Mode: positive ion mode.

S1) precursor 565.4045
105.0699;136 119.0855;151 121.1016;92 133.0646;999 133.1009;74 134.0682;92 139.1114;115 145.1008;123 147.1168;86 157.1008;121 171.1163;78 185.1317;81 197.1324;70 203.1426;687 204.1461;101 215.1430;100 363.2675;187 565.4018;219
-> Assigned ions: 203.1426 C14H19O+, 133.0646 C9H9O+. C40H52O2, seen as [M+H]+. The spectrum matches Canthaxanthin (Euglenanone), CC(C=CC=C(C)C=CC1=C(C)C(=O)CCC1(C)C)=CC=CC=C(C)C=CC=C(C)C=CC1=C(C)C(=O)CCC1(C)C (MSI level 2). Regioisomers cannot be ruled out by MS2. Elutes at 17.8 min.

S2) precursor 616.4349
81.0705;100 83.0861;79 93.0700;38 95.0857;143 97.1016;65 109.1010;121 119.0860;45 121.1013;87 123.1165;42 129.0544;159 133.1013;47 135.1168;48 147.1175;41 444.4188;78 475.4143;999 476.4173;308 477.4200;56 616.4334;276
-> Main product ions: 475.4143 C31H55O3+, 129.0544 C6H9O3+, 121.1013 C9H13+, 109.1010 C8H13+, 95.0857 C7H11+, 81.0705 C6H9+. The ion is C33H63NO7P+. Class: Glycerophospholipids. Elutes at 16.1 min.

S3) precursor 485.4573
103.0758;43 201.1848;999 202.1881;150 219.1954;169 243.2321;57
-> Main product ions: 243.2321 C15H31O2+, 219.1954 C12H27O3+, 201.1848 C12H25O2+, 103.0758 C5H11O2+. The ion is C30H61O4+. Elutes at 15.9 min.
Chance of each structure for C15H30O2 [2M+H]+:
  propionyl dodecanoate, CCCCCCCCCCCC(=O)OCCC (20%)
  Isopropyl dodecanoate, CCCCCCCCCCCC(=O)OC(C)C (18%)
  none of these (62%)

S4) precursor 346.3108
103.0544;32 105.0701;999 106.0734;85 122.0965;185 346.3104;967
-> Peaks explained: 122.0965 C8H12N+, 105.0701 C8H9+. Ion C23H40NO+, likely [M+H]+ of C23H39NO; structure open. Class: Fatty Acyls. Elutes at 15.4 min.
Chance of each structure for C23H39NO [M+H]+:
  N-(2-phenylethyl)pentadecanamide, CCCCCCCCCCCCCCC(=O)NCCc1ccccc1 (5%)
  none of these (95%)

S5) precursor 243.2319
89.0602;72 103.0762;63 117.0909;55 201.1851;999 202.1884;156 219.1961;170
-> Fragments: 201.1851 C12H25O2+, 103.0762 C5H11O2+. Ion C15H31O2+, likely [M+H]+ of C15H30O2; structure open. Class: Fatty Acyls. Elutes at 15.9 min.
Chance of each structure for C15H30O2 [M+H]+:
  propionyl dodecanoate, CCCCCCCCCCCC(=O)OCCC (28%)
  Isopropyl dodecanoate, CCCCCCCCCCCC(=O)OC(C)C (26%)
  none of these (46%)

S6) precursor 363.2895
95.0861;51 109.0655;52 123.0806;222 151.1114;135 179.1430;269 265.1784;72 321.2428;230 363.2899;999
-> Peaks explained: 321.2428 C20H33O3+, 179.1430 C12H19O+, 123.0806 C8H11O+. Best ion formula, uncertain: C23H39O3+. Elutes at 16.6 min.

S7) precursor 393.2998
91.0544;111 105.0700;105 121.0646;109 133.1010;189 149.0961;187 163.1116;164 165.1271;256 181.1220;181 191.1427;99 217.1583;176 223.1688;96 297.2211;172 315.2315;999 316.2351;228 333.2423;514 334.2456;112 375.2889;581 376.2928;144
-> Assigned ions: 375.2889 C24H39O3+, 333.2423 C21H33O3+, 315.2315 C21H31O2+. The ion is C24H41O4+. Elutes at 14.6 min.

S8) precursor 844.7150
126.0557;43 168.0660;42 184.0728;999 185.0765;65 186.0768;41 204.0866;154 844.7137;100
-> Peaks explained: 184.0728 C5H15NO4P+, 168.0660 C8H10NO3+, 126.0557 C6H8NO2+. Lipid: PC O-41:1 (C49H98NO7P, [M+H]+). Sum composition; the individual chains are not resolved. Elutes at 24.5 min.

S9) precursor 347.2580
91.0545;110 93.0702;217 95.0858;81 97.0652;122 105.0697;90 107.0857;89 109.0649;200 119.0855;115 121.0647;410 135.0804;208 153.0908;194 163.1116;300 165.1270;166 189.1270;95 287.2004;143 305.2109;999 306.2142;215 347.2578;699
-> Peaks explained: 305.2109 C19H29O3+, 163.1116 C11H15O+, 121.0647 C8H9O+. The ion is C22H35O3+. Elutes at 15.7 min.

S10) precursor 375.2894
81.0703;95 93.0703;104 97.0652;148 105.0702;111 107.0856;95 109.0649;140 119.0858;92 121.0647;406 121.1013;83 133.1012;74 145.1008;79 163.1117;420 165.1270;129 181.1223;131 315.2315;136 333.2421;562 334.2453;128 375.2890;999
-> Main product ions: 333.2421 C21H33O3+, 163.1117 C11H15O+, 121.0647 C8H9O+, 97.0652 C6H9O+. Best ion formula, uncertain: C24H39O3+. Elutes at 16.6 min.

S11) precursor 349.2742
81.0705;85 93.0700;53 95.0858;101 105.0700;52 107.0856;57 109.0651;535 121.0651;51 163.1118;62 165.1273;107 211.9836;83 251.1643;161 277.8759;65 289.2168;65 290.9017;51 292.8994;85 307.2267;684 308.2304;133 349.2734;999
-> Assigned ions: 307.2267 C19H31O3+, 109.0651 C7H9O+. The ion is C22H37O3+. Elutes at 16.3 min.
Chance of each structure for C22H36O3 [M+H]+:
  CCCC=Cc1oc(CCCCCCCCCCC(=O)O)c(C)c1C (36%)
  none of these (64%)

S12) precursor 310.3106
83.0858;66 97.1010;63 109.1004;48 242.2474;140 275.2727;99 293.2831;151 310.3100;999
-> Main product ions: 293.2831 C20H37O+, 275.2727 C20H35+, 242.2474 C15H32NO+. Ion C20H40NO+, likely [M+H]+ of C20H39NO; structure open. Elutes at 15.6 min.

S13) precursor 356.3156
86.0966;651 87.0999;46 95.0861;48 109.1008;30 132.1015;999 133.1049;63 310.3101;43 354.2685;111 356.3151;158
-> Characteristic ions: 86.0966 leucine/isoleucine immonium. Level 2: C21H41NO3 | [M+H]+ | C(CCCCCC)CCCCCCCC(=O)NC(CC(C)C)C(=O)O The spectrum does not place double bonds or branches. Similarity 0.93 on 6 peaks. Elutes at 14.2 min.

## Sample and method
Organism or sample type: Pseudoceratina (sponge)
Study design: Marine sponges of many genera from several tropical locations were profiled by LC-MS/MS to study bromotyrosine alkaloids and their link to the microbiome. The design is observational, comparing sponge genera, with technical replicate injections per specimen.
Material: frozen sponge tissue
Method: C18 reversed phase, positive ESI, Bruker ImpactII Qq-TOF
Extract: dichloromethane-methanol (1:1)
Data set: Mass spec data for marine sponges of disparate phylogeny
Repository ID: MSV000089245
